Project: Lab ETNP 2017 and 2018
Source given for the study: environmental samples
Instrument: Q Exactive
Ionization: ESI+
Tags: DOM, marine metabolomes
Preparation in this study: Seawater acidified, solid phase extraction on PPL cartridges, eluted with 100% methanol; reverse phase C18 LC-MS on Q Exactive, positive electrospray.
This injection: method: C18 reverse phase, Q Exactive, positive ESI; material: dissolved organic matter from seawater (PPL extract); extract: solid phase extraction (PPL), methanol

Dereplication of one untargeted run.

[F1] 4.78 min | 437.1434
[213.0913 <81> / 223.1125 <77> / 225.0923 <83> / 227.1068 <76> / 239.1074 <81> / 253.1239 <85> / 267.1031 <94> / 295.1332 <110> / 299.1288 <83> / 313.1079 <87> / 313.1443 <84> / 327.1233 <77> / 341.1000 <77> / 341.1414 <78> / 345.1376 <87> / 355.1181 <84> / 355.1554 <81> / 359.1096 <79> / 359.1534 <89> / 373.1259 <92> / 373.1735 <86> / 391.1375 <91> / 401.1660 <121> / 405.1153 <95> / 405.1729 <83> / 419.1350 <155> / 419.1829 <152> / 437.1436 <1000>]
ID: Ion formula C21H25O10+; adduct and structure open. May be an in-source fragment.
Peaks:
213.0913: C14H13O2+
223.1125: C16H15O+
225.0923: C15H13O2+
227.1068: C15H15O2+
239.1074: C16H15O2+
295.1332: C19H19O3+
299.1288: C18H19O4+
313.1079: C18H17O5+
313.1443: C19H21O4+
327.1233: C19H19O5+
355.1181: C20H19O6+ loss of CH6O4
419.1350: C21H23O9+ loss of H2O
437.1436: C21H25O10+ precursor

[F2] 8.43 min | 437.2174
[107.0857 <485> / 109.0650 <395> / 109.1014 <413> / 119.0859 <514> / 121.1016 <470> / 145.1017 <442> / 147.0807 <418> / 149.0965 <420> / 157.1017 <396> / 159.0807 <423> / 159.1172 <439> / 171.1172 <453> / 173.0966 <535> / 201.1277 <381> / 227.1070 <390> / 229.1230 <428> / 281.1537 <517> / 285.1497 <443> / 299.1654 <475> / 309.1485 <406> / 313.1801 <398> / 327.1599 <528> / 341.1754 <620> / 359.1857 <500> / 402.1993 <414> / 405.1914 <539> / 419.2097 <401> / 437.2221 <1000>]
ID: Ion C23H33O8+, likely [M+H]+ of C23H32O8; structure open.
Peaks:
107.0857: C8H11+
109.0650: C7H9O+
109.1014: C8H13+
119.0859: C9H11+
121.1016: C9H13+
145.1017: C11H13+
147.0807: C10H11O+
149.0965: C10H13O+
157.1017: C12H13+
159.0807: C11H11O+
159.1172: C12H15+
171.1172: C13H15+
173.0966: C12H13O+
201.1277: C14H17O+
227.1070: C15H15O2+
229.1230: C15H17O2+
285.1497: C18H21O3+
299.1654: C19H23O3+
309.1485: C20H21O3+
313.1801: C20H25O3+
327.1599: C20H23O4+
341.1754: C21H25O4+ loss of C2H8O4
359.1857: C21H27O5+ loss of C2H6O3
405.1914: C22H29O7+ loss of CH4O
437.2221: C23H33O8+ precursor

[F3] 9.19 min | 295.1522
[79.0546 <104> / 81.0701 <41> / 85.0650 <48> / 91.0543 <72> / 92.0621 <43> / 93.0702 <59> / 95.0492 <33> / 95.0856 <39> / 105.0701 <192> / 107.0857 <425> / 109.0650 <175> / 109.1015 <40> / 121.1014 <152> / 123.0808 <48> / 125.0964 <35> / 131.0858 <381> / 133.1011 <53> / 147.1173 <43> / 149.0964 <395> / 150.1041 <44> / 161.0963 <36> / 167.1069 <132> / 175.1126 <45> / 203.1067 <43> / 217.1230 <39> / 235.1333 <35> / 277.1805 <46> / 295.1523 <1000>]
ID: Ion formula C14H24NaO5+; adduct and structure open. This ion alone may not settle the call.
Peaks:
79.0546: C6H7+
81.0701: C6H9+
85.0650: C5H9O+
91.0543: C7H7+
92.0621: C7H8+•
93.0702: C7H9+
95.0492: C6H7O+
95.0856: C7H11+
105.0701: C8H9+
107.0857: C8H11+
109.0650: C7H9O+
109.1015: C8H13+
121.1014: C9H13+
123.0808: C8H11O+
125.0964: C8H13O+
131.0858: C10H11+
133.1011: C10H13+
147.1173: C11H15+
149.0964: C10H13O+
150.1041: C10H14O+•
161.0963: C11H13O+
167.1069: C10H15O2+
175.1126: C12H15O+
203.1067: C13H15O2+ loss of CH9NaO3
217.1230: C14H17O2+ loss of H7NaO3
235.1333: C14H19O3+ loss of H5NaO2
295.1523: C14H24NaO5+ precursor

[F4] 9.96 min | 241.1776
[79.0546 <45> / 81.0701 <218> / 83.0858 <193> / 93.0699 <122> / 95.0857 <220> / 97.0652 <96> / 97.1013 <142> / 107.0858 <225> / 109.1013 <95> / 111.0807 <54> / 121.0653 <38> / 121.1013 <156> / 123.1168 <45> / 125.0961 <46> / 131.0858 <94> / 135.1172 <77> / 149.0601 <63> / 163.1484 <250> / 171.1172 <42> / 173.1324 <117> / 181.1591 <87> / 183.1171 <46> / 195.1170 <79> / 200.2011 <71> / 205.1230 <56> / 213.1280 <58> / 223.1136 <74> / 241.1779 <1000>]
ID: Ion C12H26NaO3+, likely [M+Na]+ of C12H26O3; structure open. Likely class: Organooxygen compounds. This ion alone may not settle the call.
Peaks:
79.0546: C6H7+
81.0701: C6H9+
83.0858: C6H11+
93.0699: C7H9+
95.0857: C7H11+
97.0652: C6H9O+
97.1013: C7H13+
107.0858: C8H11+
109.1013: C8H13+
111.0807: C7H11O+
121.1013: C9H13+
123.1168: C9H15+
125.0961: C8H13O+
135.1172: C10H15+
163.1484: C12H19+ loss of H7NaO3
181.1591: C12H21O+ loss of H5NaO2
241.1779: C12H26NaO3+ precursor
